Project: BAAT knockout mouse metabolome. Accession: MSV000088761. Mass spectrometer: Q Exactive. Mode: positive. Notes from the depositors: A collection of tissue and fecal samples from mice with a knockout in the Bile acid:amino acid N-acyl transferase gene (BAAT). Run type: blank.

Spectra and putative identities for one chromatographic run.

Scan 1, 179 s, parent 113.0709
- [56.050]=35 C3H6N+ (loss of C2H3NO)
- [57.034]=127 C3H5O+ (loss of C2H4N2)
- [59.061]=75 C2H7N2+ (loss of C3H2O)
- [67.054]=273
- [68.050]=491 C4H6N+ (loss of CH3NO)
- [69.045]=247 C3H5N2+ (loss of C2H4O)
- [70.029]=69 C3H4NO+ (loss of C2H5N)
- [70.065]=114 C4H8N+ (loss of HNCO)
- [71.049]=94 C4H7O+ (loss of CH2N2)
- [85.028]=61
- [85.065]=240
- [85.076]=130 C4H9N2+ (loss of CO)
- [91.068]=48
- [95.049]=143
- [95.060]=58 C5H7N2+ (loss of H2O)
- [96.044]=95 C5H6NO+ (loss of NH3)
- [113.071]=999 precursor
Best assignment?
Composition C5H9N2O+; not identified further.
Ranked candidates for C5H8N2O [M+H]+: 0.11 2,4-dimethyl-1,2-dihydroimidazol-5-one, CC1=NC(C)NC1=O | 0.89 other

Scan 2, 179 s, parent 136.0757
- [72.044]=37 C3H6NO+ (loss of C5H4)
- [89.964]=84
- [105.070]=110
- [107.974]=52
- [108.081]=43 C7H10N+ (loss of CO)
- [118.065]=705 C8H8N+ (loss of H2O)
- [119.035]=62
- [119.049]=139 C8H7O+ (loss of NH3)
- [136.076]=999 precursor
Annotation?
Composition C8H10NO+; not identified further.

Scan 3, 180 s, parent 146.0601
- [55.054]=58
- [58.029]=45 C2H4NO+ (loss of C7H4)
- [58.065]=49
- [59.049]=32
- [60.044]=42
- [72.081]=212
- [72.937]=38
- [76.039]=57
- [82.065]=45
- [83.049]=80
- [86.060]=68
- [86.096]=299
- [88.039]=38
- [91.054]=149 C7H7+ (loss of C2HNO)
- [100.039]=82
- [100.076]=193
- [100.112]=180
- [101.035]=43
- [101.071]=49
- [112.113]=40
- [117.057]=53
- [118.065]=999 C8H8N+ (loss of CO)
- [128.049]=40
- [128.070]=86
- [146.060]=993 precursor
Which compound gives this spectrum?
Composition C9H8NO+; not identified further.

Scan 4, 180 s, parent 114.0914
- [50.018]=11
- [54.034]=16 C3H4N+ (loss of C3H8O)
- [55.018]=34 C3H3O+ (loss of C3H9N)
- [55.054]=20 C4H7+ (loss of C2H5NO)
- [58.029]=35 C2H4NO+ (loss of C4H8)
- [58.065]=32 C3H8N+ (loss of C3H4O)
- [59.983]=14
- [68.049]=240 C4H6N+ (loss of C2H6O)
- [69.034]=48 C4H5O+ (loss of C2H7N)
- [69.070]=126 C5H9+ (loss of CH3NO)
- [70.065]=41 C4H8N+ (loss of C2H4O)
- [72.044]=54 C3H6NO+ (loss of C3H6)
- [72.081]=23 C4H10N+ (loss of C2H2O)
- [72.937]=22
- [79.054]=62 C6H7+ (loss of H2O + NH3)
- [82.029]=51
- [85.029]=17
- [86.060]=208 C4H8NO+ (loss of C2H4)
- [96.044]=86
- [96.081]=49 C6H10N+ (loss of H2O)
- [97.028]=38
- [97.065]=33 C6H9O+ (loss of NH3)
- [114.091]=999 precursor
What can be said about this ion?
Composition C6H12NO+; not identified further.

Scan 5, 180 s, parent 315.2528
- [55.054]=124 C4H7+
- [57.034]=47 C3H5O+
- [57.070]=53 C4H9+ from *CCCC
- [67.054]=85 C5H7+
- [69.070]=297 C5H9+
- [76.882]=52
- [79.054]=67 C6H7+
- [81.070]=289 C6H9+
- [83.049]=94 C5H7O+
- [91.062]=59
- [93.070]=215 C7H9+
- [95.085]=156 C7H11+
- [97.065]=97 C6H9O+
- [97.101]=194 C7H13+
- [121.101]=458 C9H13+ (loss of C9H22O4)
- [139.112]=666 C9H15O+ (loss of C9H20O3)
- [167.106]=92 C10H15O2+ (loss of C8H20O2)
- [197.806]=71
- [203.128]=999 C10H19O4+ (loss of C8H16)
- [221.189]=63
- [258.018]=72
- [259.190]=470 C14H27O4+ from *OC(=O)CCCCCCCCC(=O)OCCCC
- [313.736]=75
Best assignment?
[M+H]+, C18H34O4, CCCCOC(=O)CCCCCCCCC(=O)OCCCC, Dibutyl sebacate [level 2] Stereochemistry is not determined.
